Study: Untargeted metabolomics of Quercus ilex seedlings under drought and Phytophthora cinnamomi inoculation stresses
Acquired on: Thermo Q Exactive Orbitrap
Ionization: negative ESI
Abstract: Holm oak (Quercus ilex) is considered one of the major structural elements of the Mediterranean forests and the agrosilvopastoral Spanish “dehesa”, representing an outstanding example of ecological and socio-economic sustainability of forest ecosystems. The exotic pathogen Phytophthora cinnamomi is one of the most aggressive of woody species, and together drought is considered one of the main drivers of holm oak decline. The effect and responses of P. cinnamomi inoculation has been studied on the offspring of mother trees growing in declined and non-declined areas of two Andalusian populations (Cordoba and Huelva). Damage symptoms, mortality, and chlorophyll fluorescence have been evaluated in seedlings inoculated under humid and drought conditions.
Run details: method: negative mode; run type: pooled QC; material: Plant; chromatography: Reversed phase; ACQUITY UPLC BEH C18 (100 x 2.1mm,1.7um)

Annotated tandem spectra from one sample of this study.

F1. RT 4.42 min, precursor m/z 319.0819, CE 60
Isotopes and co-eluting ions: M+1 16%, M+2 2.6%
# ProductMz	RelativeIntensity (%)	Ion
57.0346	33.8	C3H5O-
69.0345	3.1
83.0139	7.9	C4H3O2-
93.0345	6.6	C6H5O-
97.0295	3.6
108.0215	6.4
109.0295	6.3	C6H5O2-
120.0216	5.3
121.0297	7.4	C7H5O2-
125.0245	100.0	C6H5O3-
133.0298	10.6	C8H5O2-
137.0245	10.6	C7H5O3-
161.0246	23.8	C9H5O3-
162.0325	3.6
163.0037	5.0
164.0116	29.3
165.0194	18.4	C8H5O4-
197.0459	3.1
Result: Likely formula C16H16O7 ([M-H]-, ion C16H15O7-).
Structure candidates for C16H16O7 [M-H]-, most likely first: COC1(O)Cc2c(O)cc(O)cc2OC1c1ccc(O)c(O)c1, p=0.19 | COC1(c2ccc(O)c(O)c2)Oc2cc(O)cc(O)c2CC1O, p=0.17 | COC1(O)c2ccc(O)cc2OC(c2ccc(O)c(O)c2)C1O, p=0.04 | other, p=0.60

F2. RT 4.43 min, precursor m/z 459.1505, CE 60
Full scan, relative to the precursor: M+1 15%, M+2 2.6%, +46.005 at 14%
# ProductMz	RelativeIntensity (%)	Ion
59.0139	23.9	C2H3O2-
71.0139	10.4	C3H3O2-
78.9591	20.2
85.0296	4.3	C4H5O2-
89.0242	5.9	C3H5O3-
96.9696	13.2
101.0247	8.8	C4H5O3-
117.0347	74.0	C8H5O-
119.0504	26.4	C8H7O-
133.0299	19.6	C8H5O2-
145.0296	100.0	C9H5O2-
161.0244	25.1	C9H5O3-
161.0610	4.9	C10H9O2-
163.0404	36.3	C9H7O3-
205.0511	5.7	C11H9O4-
209.0198	3.8
265.0728	9.0	C13H13O6-
459.1497	18.1	C20H27O12- (precursor)
Result: Likely formula C20H28O12 ([M-H]-, ion C20H27O12-). Class: Fatty Acyls.
Structure candidates for C20H28O12 [M-H]-, most likely first: O=C(C=Cc1ccc(O)cc1)OCC1OC(OCC(O)C(O)C(O)CO)C(O)C(O)C1O (in silico), p=0.22 | other, p=0.78

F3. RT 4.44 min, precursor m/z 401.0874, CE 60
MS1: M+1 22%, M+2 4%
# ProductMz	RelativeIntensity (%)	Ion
83.0139	18.7	C4H3O2-
93.0346	12.7	C6H5O-
97.0296	18.4	C5H5O2-
109.0295	76.8	C6H5O2-
121.0294	13.0	C7H5O2-
122.0374	11.9	C7H6O2-•
123.0452	54.0	C7H7O2-
125.0244	23.2	C6H5O3-
137.0245	37.2	C7H5O3-
139.0399	14.2	C7H7O3-
149.0245	27.2	C8H5O3-
151.0403	22.5	C8H7O3-
203.0716	17.7	C12H11O3-
205.0506	15.1	C11H9O4-
215.0718	17.5	C13H11O3-
245.0819	34.1	C14H13O4-
289.0721	100.0	C15H13O6-
301.0721	22.5	C16H13O6-
Result: Likely formula C20H18O9 ([M-H]-, ion C20H17O9-). Class: Flavonoids.

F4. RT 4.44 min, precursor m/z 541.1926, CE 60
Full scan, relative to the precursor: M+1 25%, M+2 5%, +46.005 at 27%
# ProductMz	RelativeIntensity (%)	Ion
59.0139	7.8	C2H3O2-
97.0295	17.7	C5H5O2-
109.0294	14.7	C6H5O2-
123.0451	8.8	C7H7O2-
135.0452	6.7	C8H7O2-
137.0245	40.2	C7H5O3-
138.0323	36.4	C7H6O3-•
139.0038	6.8
146.0375	14.1	C9H6O2-•
151.0401	23.0	C8H7O3-
153.0561	9.1	C8H9O3-
164.0480	7.4
179.0715	16.3	C10H11O3-
181.0508	53.8	C9H9O4-
182.0586	28.7	C9H10O4-•
183.0664	100.0	C9H11O4-
237.0772	8.2	C12H13O5-
344.1122	6.5
Result: Ion formula C25H33O13-; adduct and structure open.

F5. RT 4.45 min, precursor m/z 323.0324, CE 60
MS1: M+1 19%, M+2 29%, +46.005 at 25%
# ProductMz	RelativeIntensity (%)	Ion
57.0346	35.7	C3H5O-
78.9591	4.8	CClO2-
83.0140	4.6	C4H3O2-
93.0348	4.7	C6H5O-
95.0143	6.0	C5H3O2-
109.0294	20.6	C6H5O2-
121.0295	5.3	C7H5O2-
123.0455	6.1	C7H7O2-
125.0245	100.0	C6H5O3-
133.0296	6.2	C8H5O2-
137.0248	7.4	C7H5O3-
149.0244	5.1	C8H5O3-
161.0246	29.2	C9H5O3-
162.0326	4.9
164.0116	16.6
165.0196	4.4	C8H5O4-
219.0666	4.9	C12H11O4-
259.0619	7.8	C14H11O5- (CHClO lost)
Result: Ion formula C15H12ClO6-; adduct and structure open.
Structure candidates for C15H13ClO6 [M-H]-, most likely first: Oc1cc(O)c2c(c1)OC(Cl)(c1ccc(O)c(O)c1)C(O)C2, p=0.13 | Oc1cc(O)c2c(c1)OC(c1ccc(O)c(O)c1)C(O)C2Cl, p=0.09 | Oc1cc(O)c2c(c1)OC(c1ccc(O)c(O)c1Cl)C(O)C2 (in silico), p=0.04 | other, p=0.74

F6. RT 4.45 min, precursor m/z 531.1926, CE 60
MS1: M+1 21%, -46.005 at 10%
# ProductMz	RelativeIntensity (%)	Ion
59.0139	100.0	C2H3O2-
71.0139	46.4	C3H3O2-
73.0295	40.8	C3H5O2-
83.0139	8.7	C4H3O2-
85.0296	19.8	C4H5O2-
85.0658	5.4	C5H9O-
89.0245	20.3	C3H5O3-
101.0244	28.0	C4H5O3-
113.0246	12.7	C5H5O3-
119.0351	7.4	C4H7O4-
133.0506	22.7	C5H9O4-
139.0402	7.7	C7H7O3-
151.0612	13.7	C5H11O5-
161.0459	7.5	C6H9O5-
175.0611	19.3	C7H11O5-
295.1033	35.5	C11H19O9-
313.1146	20.4	C11H21O10-
355.1259	5.4
Result: Ion formula C20H35O16-; adduct and structure open.

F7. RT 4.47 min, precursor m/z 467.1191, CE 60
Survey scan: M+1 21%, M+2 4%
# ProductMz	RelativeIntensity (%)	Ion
71.0138	5.2	C3H3O2-
78.0111	5.1
79.0188	5.6	C5H3O-
81.0343	5.3	C5H5O-
95.0139	3.9
107.0138	17.0
122.0378	4.0
123.0089	10.0
123.0452	100.0	C7H7O2-
124.0167	25.1	C6H4O3-•
125.0244	44.3	C6H5O3-
153.0560	44.7	C8H9O3-
169.0145	39.4	C7H5O5-
300.9999	6.7
301.9987	3.9
313.0569	43.9	C13H13O9-
460.8233	4.0
467.1178	20.3	C21H23O12- (precursor)
Result: Ion formula C21H23O12-; adduct and structure open. Class: Organooxygen compounds.

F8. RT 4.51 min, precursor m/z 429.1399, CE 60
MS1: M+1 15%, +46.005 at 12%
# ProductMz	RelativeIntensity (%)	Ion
59.0139	10.4	C2H3O2-
71.0139	6.4	C3H3O2-
85.0295	1.7
87.0085	1.1
89.0245	3.3
89.0400	1.2
93.0345	1.2
101.0244	2.5
113.0249	1.6
117.0346	73.5	C8H5O-
119.0504	11.8	C8H7O-
121.0505	1.6
131.0710	1.6
145.0295	100.0	C9H5O2-
163.0403	21.8	C9H7O3-
293.1239	2.4
339.7758	1.2
429.1414	9.3	C19H25O11- (precursor)
Result: Likely formula C19H26O11 ([M-H]-, ion C19H25O11-).
Structure candidates for C19H26O11 [M-H]-, most likely first: O=C(C=Cc1ccc(O)cc1)OCC1OC(OCC(O)C(O)CO)C(O)C(O)C1O (in silico), p=0.09 | O=C(C=Cc1ccc(O)cc1)OC1C(CO)OC(OCC(O)C(O)CO)C(O)C1O (in silico), p=0.04 | other, p=0.87

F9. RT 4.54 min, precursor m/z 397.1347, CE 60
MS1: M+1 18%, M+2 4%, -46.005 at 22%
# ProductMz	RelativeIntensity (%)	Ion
59.0139	41.0	C2H3O2-
69.0346	12.3	C4H5O-
71.0139	18.8	C3H3O2-
73.0295	22.0	C3H5O2-
83.0139	24.2	C4H3O2-
85.0294	7.1	C4H5O2-
85.0659	100.0	C5H9O-
89.0245	5.3	C3H5O3-
101.0245	13.2	C4H5O3-
113.0245	25.2	C5H5O3-
113.0608	15.6	C6H9O2-
115.0400	16.4	C5H7O3-
129.0554	5.3	C6H9O3-
131.0351	3.7
139.0402	2.8
157.0510	4.3	C7H9O4-
189.0770	7.0	C8H13O5-
229.0718	3.0
Result: Ion formula C15H25O12-; adduct and structure open.

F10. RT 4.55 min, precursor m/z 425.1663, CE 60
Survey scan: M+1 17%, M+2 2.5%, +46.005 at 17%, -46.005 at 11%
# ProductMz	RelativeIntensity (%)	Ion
59.0139	100.0	C2H3O2-
71.0139	54.9	C3H3O2-
73.0295	14.6	C3H5O2-
85.0295	9.9	C4H5O2-
89.0245	67.0	C3H5O3-
95.0139	5.1	C5H3O2-
99.0090	10.2	C4H3O3-
101.0245	25.6	C4H5O3-
113.0246	10.6	C5H5O3-
119.0350	10.4	C4H7O4-
131.0349	19.5	C5H7O4-
132.0220	5.3
149.0456	36.0	C5H9O5-
191.0565	11.2	C7H11O6-
297.1201	6.3	C11H21O9-
299.9915	24.4
300.9998	11.7
379.1624	13.7
Result: Ion formula C17H29O12-; adduct and structure open.

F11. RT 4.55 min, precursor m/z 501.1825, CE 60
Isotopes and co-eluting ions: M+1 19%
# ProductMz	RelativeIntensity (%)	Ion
59.0139	100.0	C2H3O2-
71.0139	41.5	C3H3O2-
73.0296	14.9	C3H5O2-
78.9591	4.6
83.0140	5.9	C4H3O2-
85.0295	13.7	C4H5O2-
89.0245	15.1	C3H5O3-
101.0244	23.8	C4H5O3-
113.0243	9.5	C5H5O3-
119.0351	7.5	C4H7O4-
121.0507	12.6	C4H9O4-
139.0400	5.0	C7H7O3-
161.0463	5.2	C6H9O5-
163.0615	5.3	C6H11O5-
187.0610	8.7	C8H11O5-
265.0931	31.6	C10H17O8-
283.1035	31.5	C10H19O9-
325.1147	4.4	C12H21O10-
Result: Ion formula C19H33O15-; adduct and structure open.

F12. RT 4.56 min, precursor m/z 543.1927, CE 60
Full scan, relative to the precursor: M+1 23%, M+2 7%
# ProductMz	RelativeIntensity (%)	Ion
59.0139	100.0	C2H3O2-
68.9956	8.9
71.0138	35.6	C3H3O2-
73.0295	22.8	C3H5O2-
83.0138	9.6	C4H3O2-
85.0296	16.1	C4H5O2-
89.0245	11.6	C3H5O3-
101.0243	21.9	C4H5O3-
125.0244	10.9	C6H5O3-
127.0405	13.8	C6H7O3-
139.0403	12.7	C7H7O3-
143.0350	10.4	C6H7O4-
145.0505	10.5	C6H9O4-
161.0457	9.4	C6H9O5-
163.0615	31.5	C6H11O5-
179.0554	9.7	C6H11O6-
307.1031	26.9	C12H19O9-
325.1136	42.1	C12H21O10-
Result: Ion formula C21H35O16-; adduct and structure open. Class: Organooxygen compounds.

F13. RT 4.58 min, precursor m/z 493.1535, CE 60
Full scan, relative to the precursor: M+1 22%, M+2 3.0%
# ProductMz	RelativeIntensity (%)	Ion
55.9846	1.2
68.9958	100.0	CF3-
112.9856	47.5	C2F3O2-
193.2033	1.7
205.1504	2.0
316.3333	1.8
345.3122	1.7
365.2762	1.9
367.1970	2.2
421.7449	2.0
Result: Likely formula C16H28O10 ([M+CF3COO]-, ion C18H28F3O12-). Class: Fatty Acyls. Another ion of the same compound would help confirm this.

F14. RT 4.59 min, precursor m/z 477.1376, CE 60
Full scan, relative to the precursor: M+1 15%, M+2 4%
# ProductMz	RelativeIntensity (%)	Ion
68.9958	2.9
77.9378	1.1
78.9591	100.0	O3P-
96.9697	64.6	H2O4P-
121.0292	1.3
230.8820	1.2
239.8238	1.4
362.4492	1.3
Result: Level 4: C16H31O14P | [M-H]-.

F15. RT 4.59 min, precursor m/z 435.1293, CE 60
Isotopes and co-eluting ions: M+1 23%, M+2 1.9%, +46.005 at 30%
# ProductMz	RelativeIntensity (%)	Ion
57.0346	6.5
65.0397	5.1
67.0189	6.1
69.0347	7.9	C4H5O-
83.0139	21.8	C4H3O2-
83.0503	1.7
93.0346	5.1	C6H5O-
107.0503	7.2
108.0219	1.7
109.0295	19.6	C6H5O2-
119.0505	1.8
125.0245	26.2	C6H5O3-
134.0374	6.9
135.0453	69.2	C8H7O2-
137.0245	100.0	C7H5O3-
151.0401	19.6	C8H7O3-
191.0559	3.8
273.0773	3.1	C15H13O5-
Result: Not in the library, but it fragments like Eriodictyol-7-O-glucoside (O=C1CC(c2ccc(O)c(O)c2)Oc2cc(OC3OC(CO)C(O)C(O)C3O)cc(O)c21) offset by -13.9793 = +H2 -O. Likely C21H24O10, observed as [M-H]-. Suggests a carbonyl reduced to CH2. The formula is firmer than the structure.

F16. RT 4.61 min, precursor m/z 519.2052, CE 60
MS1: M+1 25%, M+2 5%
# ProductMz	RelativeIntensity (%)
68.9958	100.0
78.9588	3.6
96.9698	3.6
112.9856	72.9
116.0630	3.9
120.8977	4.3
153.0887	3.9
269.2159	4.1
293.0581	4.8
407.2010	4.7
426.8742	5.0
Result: Unknown.

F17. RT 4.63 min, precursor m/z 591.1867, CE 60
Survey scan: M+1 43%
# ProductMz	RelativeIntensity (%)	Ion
83.0139	12.1	C4H3O2-
97.0297	11.5	C5H5O2-
108.0216	15.4	C6H4O2-•
109.0295	29.3	C6H5O2-
122.0374	10.5	C7H6O2-•
123.0450	31.5	C7H7O2-
125.0239	20.7	C6H5O3-
135.0455	10.9	C8H7O2-
137.0248	26.6	C7H5O3-
151.0402	8.6	C8H7O3-
159.0452	10.6	C10H7O2-
161.0613	10.9	C10H9O2-
165.0192	13.2	C8H5O4-
203.0714	13.5	C12H11O3-
205.0511	18.1	C11H9O4-
245.0821	40.4	C14H13O4-
289.0720	100.0	C15H13O6-
437.1268	13.9
Result: Best formula C32H32O11 as [M-H]-; not identified further.

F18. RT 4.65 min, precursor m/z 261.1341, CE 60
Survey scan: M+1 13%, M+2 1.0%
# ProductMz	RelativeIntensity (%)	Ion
57.0346	6.0	C3H5O-
59.0139	80.1	C2H3O2-
71.0502	2.4
83.0503	4.3	C5H7O-
85.0658	2.9
87.0451	13.2	C4H7O2-
95.0499	3.6
97.0659	4.2	C6H9O-
101.0608	3.1
115.0763	2.7
123.0815	2.7
125.0971	5.8	C8H13O-
153.0921	3.4
155.1078	3.0
157.1237	2.4
173.1185	11.6	C9H17O3- (C3H4O3 lost)
201.1136	10.6	C10H17O4- (C2H4O2 lost)
219.1239	100.0	C10H19O5- (C2H2O lost)
Result: Ion formula C12H21O6-; adduct and structure open.

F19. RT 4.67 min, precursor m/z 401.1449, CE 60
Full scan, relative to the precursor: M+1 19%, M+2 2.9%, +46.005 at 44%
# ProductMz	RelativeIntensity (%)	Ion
57.0346	100.0	C3H5O-
59.0139	39.1	C2H3O2-
71.0138	56.0	C3H3O2-
73.0296	19.9	C3H5O2-
85.0298	31.7	C4H5O2-
101.0247	19.7	C4H5O3-
113.0238	18.1	C5H5O3-
121.0299	24.6	C7H5O2-
123.0086	22.8
124.0169	16.9	C6H4O3-•
138.8594	18.0
141.0185	21.9	C6H5O4-
161.0449	23.0	C6H9O5-
169.0180	16.3
176.2243	17.0
193.0871	82.8	C11H13O3-
354.0177	25.3
Result: Ion formula C18H25O10-; adduct and structure open. Class: Organooxygen compounds.

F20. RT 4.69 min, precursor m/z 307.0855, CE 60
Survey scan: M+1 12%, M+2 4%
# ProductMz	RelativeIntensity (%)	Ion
59.0139	22.9	C2H3O2-
78.9592	5.1
79.9574	4.8
85.0295	1.0
96.9601	100.0	HO4S-
123.0817	1.0
227.1292	14.3	C12H19O4- (SO3 lost)
307.0859	27.8	C12H19O7S- (precursor)
Result: Likely formula C12H20O7S ([M-H]-, ion C12H19O7S-).
Structure candidates for C12H20O7S [M-H]-, most likely first: 11-sulfooxy-9,10-dihydrojasmonic acid, CC(CCCC1C(=O)CCC1CC(=O)O)OS(=O)(=O)O, p=0.16 | 12-sulfooxy-9,10-dihydrojasmonic acid, O=C(O)CC1CCC(=O)C1CCCCCOS(=O)(=O)O, p=0.06 | other, p=0.78

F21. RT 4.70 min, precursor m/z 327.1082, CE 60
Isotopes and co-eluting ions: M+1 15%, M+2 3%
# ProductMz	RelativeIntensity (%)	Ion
57.0346	2.3
59.0139	85.4	C2H3O2-
71.0139	32.0	C3H3O2-
72.9932	6.0	C2HO3-
83.0140	2.0
85.0295	9.6	C4H5O2-
89.0245	18.7	C3H5O3-
95.0139	2.1
101.0245	12.2	C4H5O3-
103.0554	2.6
113.0245	7.4	C5H5O3-
119.0352	7.7	C4H7O4-
119.0501	8.6	C8H7O-
121.0297	1.0
147.0453	100.0	C9H7O2-
165.0558	13.8	C9H9O3-
327.1087	14.4	C15H19O8- (precursor)
Result: Ion formula C15H19O8-; adduct and structure open.

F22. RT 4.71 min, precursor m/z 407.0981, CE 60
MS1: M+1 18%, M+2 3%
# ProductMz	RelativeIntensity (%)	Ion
97.0295	43.0	C5H5O2-
109.0294	100.0	C6H5O2-
121.0295	27.0	C7H5O2-
123.0452	76.6	C7H7O2-
125.0246	41.6	C6H5O3-
137.0242	62.4	C7H5O3-
149.0244	69.1	C8H5O3-
151.0403	26.6	C8H7O3-
152.0112	58.1	C7H4O4-•
161.0245	26.3	C9H5O3-
163.0043	43.3
165.0202	27.0	C8H5O4-
167.0351	73.2	C8H7O4-
177.0198	48.8	C9H5O4-
179.0358	29.7	C9H7O4-
289.0718	89.1	C15H13O6-
329.0671	34.4	C17H13O7- (C2H6O3 lost)
347.0768	95.5	C17H15O8- (C2H4O2 lost)
Result: Ion formula C19H19O10-; adduct and structure open.

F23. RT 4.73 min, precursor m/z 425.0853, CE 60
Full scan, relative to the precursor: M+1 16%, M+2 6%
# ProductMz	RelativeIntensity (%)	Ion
59.0139	55.0	C2H3O2-
71.0140	25.9	C3H3O2-
72.9930	5.5	C2HO3-
78.9591	100.0	O3P-
85.0296	7.5	C4H5O2-
89.0245	22.9	C3H5O3-
96.9602	10.4
96.9697	40.1	H2O4P-
101.0244	12.2	C4H5O3-
113.0244	5.3	C5H5O3-
119.0352	7.2	C4H7O4-
147.0453	80.9	C9H7O2-
165.0560	16.6	C9H9O3-
327.1088	64.1	C15H19O8- (H3PO4 lost)
Result: Formula C15H23O12P ([M-H]-), rings plus double bonds: 5. No structure assigned.

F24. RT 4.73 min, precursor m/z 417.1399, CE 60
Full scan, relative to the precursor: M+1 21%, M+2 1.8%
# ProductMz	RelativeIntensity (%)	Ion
59.0139	100.0	C2H3O2-
60.9041	3.4
71.0139	45.1	C3H3O2-
85.0296	7.2	C4H5O2-
89.0245	38.5	C3H5O3-
101.0245	16.7	C4H5O3-
112.1477	4.4
113.0244	10.1	C5H5O3-
116.9286	17.4
119.0352	15.1	C4H7O4-
121.0432	3.6
140.0119	7.2
167.0355	10.8	C8H7O4-
243.9645	4.5
292.8748	4.0
303.0691	4.3
318.6823	5.1
342.0395	5.0
Result: Ion formula C18H25O11-; adduct and structure open.

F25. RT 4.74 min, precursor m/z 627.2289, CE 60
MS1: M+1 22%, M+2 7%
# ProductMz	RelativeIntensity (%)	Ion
109.0298	5.5	C6H5O2-
123.0094	4.3
124.0170	10.6	C6H4O3-•
137.0246	5.4	C7H5O3-
175.0403	5.5	C10H7O3-
206.0592	6.6
298.0503	4.4
313.0734	7.1
327.0882	5.1	C18H15O6-
329.0671	5.2	C17H13O7-
341.0658	6.2
344.0891	7.8
358.1059	6.1
359.1139	13.8	C19H19O7-
373.1302	10.0	C20H21O7-
389.1246	7.7	C20H21O8-
404.1477	31.8	C21H24O8-•
419.1717	100.0	C22H27O8-
Result: Ion formula C29H39O15-; adduct and structure open. Class: Lignan glycosides.

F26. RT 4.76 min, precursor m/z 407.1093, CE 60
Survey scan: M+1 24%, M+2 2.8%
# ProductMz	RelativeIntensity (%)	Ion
65.9986	11.3	C3NO-
82.0298	18.3	C4H4NO-
137.0246	12.0	C7H5O3-
152.0122	25.7	C7H4O4-•
167.0352	11.6	C8H7O4-
217.0619	17.8	C11H9N2O3-
229.0621	16.6	C12H9N2O3-
231.0775	10.5	C12H11N2O3-
243.0409	13.8	C12H7N2O4-
243.0774	10.7	C13H11N2O3-
244.0496	17.6	C12H8N2O4-•
257.0577	18.7	C13H9N2O4-
259.0727	48.3	C13H11N2O4-
271.0733	24.1	C14H11N2O4-
287.1041	100.0	C15H15N2O4-
291.0994	11.8	C14H15N2O5-
313.0829	83.1	C16H13N2O5- (C2H6O4 lost)
331.0937	29.7	C16H15N2O6- (C2H4O3 lost)
Result: Likely formula C18H20N2O9 ([M-H]-, ion C18H19N2O9-).

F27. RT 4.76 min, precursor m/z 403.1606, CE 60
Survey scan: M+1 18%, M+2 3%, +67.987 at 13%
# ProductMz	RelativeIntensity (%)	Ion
59.0138	100.0	C2H3O2-
68.9959	47.3
71.0139	56.5	C3H3O2-
112.9857	30.6
134.9191	33.1
173.9877	35.6
Result: Ion formula C18H27O10-; adduct and structure open.

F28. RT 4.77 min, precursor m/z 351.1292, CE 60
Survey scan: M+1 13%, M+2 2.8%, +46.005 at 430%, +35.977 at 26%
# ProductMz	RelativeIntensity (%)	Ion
59.0139	42.9	C2H3O2-
69.0346	9.8	C4H5O-
69.9850	6.5
71.0138	20.6	C3H3O2-
73.0295	20.0	C3H5O2-
83.0140	15.0	C4H3O2-
85.0298	11.7	C4H5O2-
85.0660	100.0	C5H9O-
113.0244	17.3	C5H5O3-
113.0607	9.9	C6H9O2-
115.0399	9.1	C5H7O3-
139.0412	7.9
151.9969	6.6
311.1764	7.5
Result: Likely formula C14H24O10 ([M-H]-, ion C14H23O10-).

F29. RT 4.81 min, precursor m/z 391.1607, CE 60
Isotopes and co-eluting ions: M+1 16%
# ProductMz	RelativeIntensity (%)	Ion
59.0139	78.3	C2H3O2-
64.0056	52.6
71.0136	64.4	C3H3O2-
101.1181	46.8
183.1028	100.0	C10H15O3-
Result: Ion formula C17H27O10-; adduct and structure open.
Structure candidates for C16H26O8 [M+HCOO]-, most likely first: Glucosyl 6-hydroxy-2,6-dimethyl-2E,7-octadienoate, C=CC(C)(O)CCC=C(C)C(=O)OC1OC(CO)C(O)C(O)C1O, p=0.25 | CC(=CCO)CCC=C(C)C(=O)OCC1OC(O)C(O)C(O)C1O, p=0.04 | CC1=C(C(=O)OC2OC(CO)C(O)C(O)C2O)C(C)(C)CC(O)C1, p=0.03 | other, p=0.68
